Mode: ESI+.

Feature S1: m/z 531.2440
85.0290 13 C4H5O2+
95.0861 6 C7H11+
97.0288 3
103.0394 17 C4H7O3+
107.0859 2
109.0289 2
113.0600 3
119.0856 2
123.0806 6 C8H11O+
127.0391 23
135.1168 3
145.0496 23 C6H9O4+
147.1167 2
149.0962 29 C10H13O+
161.1326 5 C12H17+
163.0601 15 C6H11O5+
163.1116 2
165.1276 3
171.1166 2
187.0605 2
189.1274 20 C13H17O+
207.1380 100 C13H19O2+
271.0808 3
307.1015 3
Best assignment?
The ion is C25H39O12+. Observed at 263 s.

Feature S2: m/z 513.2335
59.0499 5 C3H7O+
85.0290 4 C4H5O2+
103.0393 6 C4H7O3+
105.0702 2
107.0858 8 C8H11+
109.0287 3
109.0651 4 C7H9O+
123.0806 11 C8H11O+
127.0390 9
145.0495 6 C6H9O4+
147.1168 3
149.0961 13 C10H13O+
161.1325 4
163.0601 3
171.1167 4 C13H15+
189.1274 35 C13H17O+
207.1379 100 C13H19O2+
Which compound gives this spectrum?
The ion is C25H37O11+. Observed at 264 s.

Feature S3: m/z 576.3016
85.0290 7 C4H5O2+
95.0860 2
103.0394 9 C4H7O3+
123.0807 3
127.0391 14
145.0495 19 C6H9O4+
149.0961 17 C10H13O+
161.1328 2
163.0601 15 C6H11O5+
189.1275 14 C13H17O+
207.1380 100 C13H19O2+
271.0814 3
289.0913 2
307.1021 6 C12H19O9+
Best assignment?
C27H46NO12+; most likely C27H42O12 as [M+NH4]+. No structure assigned. Observed at 264 s.

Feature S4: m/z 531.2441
85.0290 15 C4H5O2+
95.0859 5 C7H11+
97.0288 2
103.0394 16 C4H7O3+
107.0857 2
109.0289 2
123.0804 5 C8H11O+
127.0391 23
145.0496 23 C6H9O4+
147.1168 3
149.0962 30 C10H13O+
161.1325 4 C12H17+
163.0602 14 C6H11O5+
165.1271 2
171.1166 3
187.0607 2
189.1273 21 C13H17O+
207.1380 100 C13H19O2+
271.0814 2
307.1026 2
What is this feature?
The ion is C25H39O12+. Observed at 264 s.

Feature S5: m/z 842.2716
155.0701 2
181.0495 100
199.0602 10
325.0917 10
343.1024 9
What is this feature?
No confident match or formula. Observed at 265 s.

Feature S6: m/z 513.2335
59.0500 4 C3H7O+
85.0289 6 C4H5O2+
103.0394 7 C4H7O3+
107.0859 9 C8H11+
109.0287 9 C6H5O2+
109.0650 3
123.0807 8 C8H11O+
127.0391 14
145.0498 9 C6H9O4+
147.1167 3
149.0962 14 C10H13O+
161.1326 3
163.0600 4 C6H11O5+
171.1169 3
189.1274 37 C13H17O+
207.1380 100 C13H19O2+
323.0921 8
Identity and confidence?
The ion is C25H37O11+. Observed at 265 s.

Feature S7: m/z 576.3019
85.0290 7 C4H5O2+
95.0863 2
103.0394 8 C4H7O3+
123.0806 2
127.0391 13
145.0496 18 C6H9O4+
149.0962 15 C10H13O+
161.1322 2
163.0600 15 C6H11O5+
187.0603 2
189.1275 17 C13H17O+
207.1380 100 C13H19O2+
271.0803 2
307.1024 6 C12H19O9+
Identity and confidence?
C27H46NO12+; most likely C27H42O12 as [M+NH4]+. No structure assigned. Observed at 265 s.

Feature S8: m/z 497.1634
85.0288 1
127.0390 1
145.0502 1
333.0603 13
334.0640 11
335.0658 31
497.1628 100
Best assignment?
No confident match or formula. Observed at 265 s.

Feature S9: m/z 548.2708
85.0290 15 C4H5O2+
97.0289 3
103.0394 15 C4H7O3+
107.0859 4 C8H11+
109.0289 2
123.1168 3
127.0391 23
131.0856 3
133.0649 2
145.0495 30 C6H9O4+
145.1010 10 C11H13+
147.1168 15 C11H15+
149.0962 4
163.0601 34 C6H11O5+
171.1171 4
181.0495 26 C9H9O4+
189.1274 100 C13H17O+
205.0708 3
206.0448 32 C10H8NO4+
207.1379 25 C13H19O2+
225.1488 2
271.0826 4
289.0916 5 C12H17O8+
307.1024 15 C12H19O9+
325.0909 2
Best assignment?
The ion is C25H42NO12+. Observed at 265 s.

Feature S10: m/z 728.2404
81.0344 5 C5H5O+
109.0287 100 C6H5O2+
127.0393 9
145.0501 5 C6H9O4+
201.0544 20 C12H9O3+
207.0650 61 C11H11O4+
219.0653 21 C12H11O4+
233.0807 13 C13H13O4+
245.0448 7 C13H9O5+
247.0607 7 C13H11O5+
271.0972 6 C16H15O4+
297.1127 12 C18H17O4+
309.0755 5 C18H13O5+
322.0832 6
323.0912 92 C19H15O5+
325.1072 11 C19H17O5+
340.0950 11 C19H16O6+•
341.1016 28 C19H17O6+
353.1027 18 C20H17O6+
369.1178 7 C17H21O9+
379.1025 8 C18H19O9+
431.1134 7
433.1293 9
449.1228 33
485.1462 8 C25H25O10+
513.1393 64
515.1557 31 C26H27O11+
531.1505 6 C26H27O12+
What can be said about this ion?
C32H42NO18+; most likely C32H38O18 as [M+NH4]+. No structure assigned. Observed at 266 s.

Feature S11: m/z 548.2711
85.0289 56 C4H5O2+
95.0498 5 C6H7O+
97.0288 7 C5H5O2+
103.0394 43 C4H7O3+
107.0859 55 C8H11+
109.0288 7 C6H5O2+
123.1168 11 C9H15+
127.0391 61
131.0856 36 C10H11+
137.0963 8 C9H13O+
145.0496 75 C6H9O4+
145.1015 4 C11H13+
147.1163 12 C11H15+
149.0961 16 C10H13O+
163.0601 84 C6H11O5+
165.1273 5 C11H17O+
171.1170 4 C13H15+
181.0497 48 C9H9O4+
187.0602 7 C8H11O5+
189.1273 84 C13H17O+
205.0708 4
206.0449 58 C10H8NO4+
207.0654 5 C11H11O4+
207.1380 100 C13H19O2+
271.0810 14 C12H15O7+
289.0922 12 C12H17O8+
307.1025 26 C12H19O9+
325.0934 4
Which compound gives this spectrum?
The ion is C25H42NO12+. Observed at 266 s.

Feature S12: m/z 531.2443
85.0289 43 C4H5O2+
97.0289 13 C5H5O2+
103.0394 30 C4H7O3+
107.0858 33 C8H11+
109.0288 47 C6H5O2+
123.0807 7 C8H11O+
123.1171 7 C9H15+
127.0391 51
131.0856 17 C10H11+
137.0961 6 C9H13O+
145.0495 44 C6H9O4+
149.0963 23 C10H13O+
163.0601 34 C6H11O5+
175.0392 13 C10H7O3+
189.1274 35 C13H17O+
207.0652 71 C11H11O4+
207.1379 100 C13H19O2+
225.1484 10 C13H21O3+
237.1485 10 C14H21O3+
265.0859 17 C17H13O3+
291.0652 6 C18H11O4+
297.1121 30
323.0911 71
340.0937 7
341.1017 32
351.1067 6
399.2010 13 C20H31O8+
449.1227 8
Which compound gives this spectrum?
The ion is C25H39O12+. Observed at 267 s.

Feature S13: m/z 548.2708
85.0290 42 C4H5O2+
95.0495 5 C6H7O+
97.0288 4
97.0654 6 C6H9O+
103.0394 31 C4H7O3+
107.0859 51 C8H11+
109.0287 6 C6H5O2+
123.1170 8 C9H15+
127.0391 43
131.0856 32 C10H11+
137.0961 5 C9H13O+
145.0495 55 C6H9O4+
147.1169 6 C11H15+
149.0961 13 C10H13O+
163.0601 56 C6H11O5+
165.1272 4 C11H17O+
181.0496 14 C9H9O4+
187.0604 4 C8H11O5+
189.1274 52 C13H17O+
197.1168 5 C11H17O3+
205.0712 5 C8H13O6+
206.0446 18 C10H8NO4+
207.1380 100 C13H19O2+
209.1541 4
271.0817 9 C12H15O7+
289.0907 8
307.1020 17 C12H19O9+
513.2320 4
Which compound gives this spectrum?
C25H42NO12+; most likely C25H38O12 as [M+NH4]+. No structure assigned. Observed at 267 s.
Candidates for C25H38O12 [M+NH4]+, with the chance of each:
- CC1=CC(=O)CC(C)(C)C1(O)C=CC(C)OC1OC(COC(=O)CC(C)(O)CC(=O)O)C(O)C(O)C1O, p=15%
- CC(=O)C=C=C1C(C)(C)CC(O)CC1(C)OC1OC(COC(=O)CC(C)(O)CC(=O)O)C(O)C(O)C1O (in silico), p=6%
- none of these, p=79%

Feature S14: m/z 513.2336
81.0340 4 C5H5O+
85.0289 19 C4H5O2+
97.0288 4 C5H5O2+
103.0394 16 C4H7O3+
107.0858 22 C8H11+
109.0287 36 C6H5O2+
123.0806 4 C8H11O+
123.1169 4
127.0391 34
131.0856 12 C10H11+
145.0495 21 C6H9O4+
147.1168 6 C11H15+
149.0961 17 C10H13O+
163.0600 12 C6H11O5+
171.1171 4 C13H15+
187.0601 7 C8H11O5+
189.1273 45 C13H17O+
191.1430 6 C13H19O+
205.0702 5 C8H13O6+
207.1379 100 C13H19O2+
297.1130 7
323.0912 58
340.0940 7
341.1014 8
351.1804 4
369.1906 4 C19H29O7+
433.2242 4 C24H33O7+ loss of CH4O4
449.1230 8
What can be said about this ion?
The ion is C25H37O11+. Observed at 268 s.

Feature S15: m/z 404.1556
75.0446 3
91.0547 35 C7H7+
137.0598 12 C8H9O2+
141.0182 7 C6H5O4+
193.0859 100 C11H13O3+
211.0964 34 C11H15O4+
369.1175 3
What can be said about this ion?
C17H26NO10+; most likely C17H22O10 as [M+NH4]+. No structure assigned. Likely class: Organooxygen compounds. Observed at 268 s.
Candidates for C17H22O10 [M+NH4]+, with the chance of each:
- O=C(Cc1ccccc1)OCC(CO)OC1OC(C(=O)O)C(O)C(O)C1O (in silico), p=7%
- O=C(Cc1ccccc1)OCC(O)COC1OC(C(=O)O)C(O)C(O)C1O (in silico), p=4%
- none of these, p=89%

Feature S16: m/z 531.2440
85.0289 35 C4H5O2+
85.0655 3
95.0860 11 C7H11+
97.0289 6 C5H5O2+
99.0443 3
103.0393 40 C4H7O3+
107.0857 4 C8H11+
109.0288 7 C6H5O2+
113.0599 6 C6H9O2+
119.0855 3
123.0805 11 C8H11O+
127.0391 51
135.1169 5 C10H15+
145.0495 56 C6H9O4+
147.1169 4
149.0961 26 C10H13O+
161.1325 7 C12H17+
163.0601 44 C6H11O5+
163.1117 5 C11H15O+
165.1275 4
187.0603 6 C8H11O5+
189.1274 23 C13H17O+
205.0706 5 C8H13O6+
207.0652 5 C11H11O4+
207.1379 100 C13H19O2+
271.0809 6 C12H15O7+
289.0919 4 C12H17O8+
307.1022 8 C12H19O9+
What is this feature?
C25H39O12+; most likely C25H38O12 as [M+H]+. No structure assigned. Observed at 268 s.

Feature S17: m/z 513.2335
59.0499 3
83.0498 3
85.0289 16 C4H5O2+
95.0861 3
97.0288 5 C5H5O2+
99.0445 3
103.0394 19 C4H7O3+
107.0859 7 C8H11+
109.0287 10 C6H5O2+
123.0807 9 C8H11O+
127.0391 34
137.0960 3
145.0496 19 C6H9O4+
147.1168 4
149.0961 18 C10H13O+
161.1327 5 C12H17+
163.0601 10 C6H11O5+
163.1121 3
169.0496 2
171.1170 4
187.0604 6 C8H11O5+
189.1274 45 C13H17O+
191.1429 10 C13H19O+
205.0706 3
207.1380 100 C13H19O2+
271.0809 2
323.0910 4
351.1797 2
Best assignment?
The ion is C25H37O11+. Observed at 269 s.

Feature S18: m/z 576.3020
85.0290 17 C4H5O2+
95.0860 5 C7H11+
97.0289 3
103.0394 19 C4H7O3+
109.0288 2
113.0599 4
123.0806 6 C8H11O+
127.0391 32
135.1171 3
145.0496 42 C6H9O4+
149.0961 15 C10H13O+
161.1322 4 C12H17+
163.0601 45 C6H11O5+
163.1119 3
187.0605 4 C8H11O5+
189.1275 16 C13H17O+
205.0702 4 C8H13O6+
207.1380 100 C13H19O2+
271.0812 7 C12H15O7+
289.0918 7 C12H17O8+
307.1022 19 C12H19O9+
What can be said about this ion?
C27H46NO12+; most likely C27H42O12 as [M+NH4]+. No structure assigned. Observed at 269 s.

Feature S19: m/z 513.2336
59.0499 3
69.0342 2
83.0498 3
85.0290 12 C4H5O2+
95.0859 2
97.0287 3
99.0446 2
103.0393 18 C4H7O3+
107.0859 6 C8H11+
109.0287 8 C6H5O2+
123.0807 8 C8H11O+
127.0391 28
137.0961 3
145.0495 16 C6H9O4+
147.1161 4
149.0962 14 C10H13O+
161.1324 5 C12H17+
163.0601 7 C6H11O5+
163.1116 2
171.1166 4
187.0601 6 C8H11O5+
189.1274 43 C13H17O+
191.1430 9 C13H19O+
207.1380 100 C13H19O2+
249.1496 2
271.0812 2
323.0913 3
477.2122 2
What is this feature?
The ion is C25H37O11+. Observed at 270 s.

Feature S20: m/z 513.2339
81.0344 3
85.0290 12 C4H5O2+
95.0864 5 C7H11+
97.0293 6 C5H5O2+
99.0451 4 C5H7O2+
103.0394 16 C4H7O3+
107.0859 9 C8H11+
109.0287 38 C6H5O2+
123.0810 4 C8H11O+
127.0390 27
137.0967 4
145.0496 16 C6H9O4+
147.1172 8 C11H15+
149.0958 11 C10H13O+
161.1330 8 C12H17+
163.0609 7 C6H11O5+
171.1170 4 C13H15+
187.0601 4
189.1273 41 C13H17O+
191.1439 4 C13H19O+
207.0660 7 C11H11O4+
207.1380 100 C13H19O2+
265.0853 4 C17H13O3+
297.1131 6
323.0910 52
340.0959 8
341.1040 5
449.1237 5
What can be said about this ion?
The ion is C25H37O11+. Observed at 271 s.

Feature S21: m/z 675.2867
69.0342 4 C4H5O+
81.0342 6 C5H5O+
85.0290 22 C4H5O2+
97.0288 9 C5H5O2+
99.0444 7 C5H7O2+
103.0392 19 C4H7O3+
109.0288 33 C6H5O2+
127.0391 100
137.0964 16 C9H13O+
145.0496 46 C6H9O4+
149.0963 5 C10H13O+
163.0598 9 C6H11O5+
169.0488 4 C8H9O4+
187.0602 26 C8H11O5+
189.1272 7 C13H17O+
205.0710 7 C8H13O6+
207.0649 9 C11H11O4+
207.1379 29 C13H19O2+
229.0719 6
235.0607 4
253.0706 10 C12H13O6+
271.0811 33 C12H15O7+
289.0920 14 C12H17O8+
323.0912 17 C19H15O5+
397.1120 8 C18H21O10+
415.1233 18 C18H23O11+
433.1356 12 C18H25O12+
451.1451 4
Best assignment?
C31H47O16+; most likely C31H46O16 as [M+H]+. No structure assigned. Observed at 273 s.

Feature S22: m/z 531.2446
85.0289 30 C4H5O2+
97.0285 8 C5H5O2+
99.0445 6 C5H7O2+
103.0394 29 C4H7O3+
107.0860 19 C8H11+
109.0288 11 C6H5O2+
123.0806 10 C8H11O+
127.0391 62
137.0961 29 C9H13O+
145.0495 57 C6H9O4+
151.0753 40 C9H11O2+
163.0601 30 C6H11O5+
163.1116 7 C11H15O+
181.1223 6 C11H17O2+
187.0598 11 C8H11O5+
189.1273 27 C13H17O+
205.0704 8 C8H13O6+
207.0651 53 C11H11O4+
207.1380 100 C13H19O2+
225.1485 28 C13H21O3+
271.0796 10
289.0911 10 C12H17O8+
307.1026 13 C12H19O9+
323.0920 14
341.1025 7
351.1081 9
369.0574 6
531.2442 49 precursor
Best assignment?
C25H39O12+; most likely C25H38O12 as [M+H]+. No structure assigned. Observed at 274 s.

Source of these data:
Sample origin: Clusia rosea
Acquired on: Orbitrap Fusion
Study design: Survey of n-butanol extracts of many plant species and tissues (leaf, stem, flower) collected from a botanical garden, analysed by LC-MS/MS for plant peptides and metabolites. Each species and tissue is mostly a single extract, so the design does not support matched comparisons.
Material: leaf
Setting: botanical garden, adult live plants
Project: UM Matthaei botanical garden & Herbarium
Tags: Plant peptides
Accession: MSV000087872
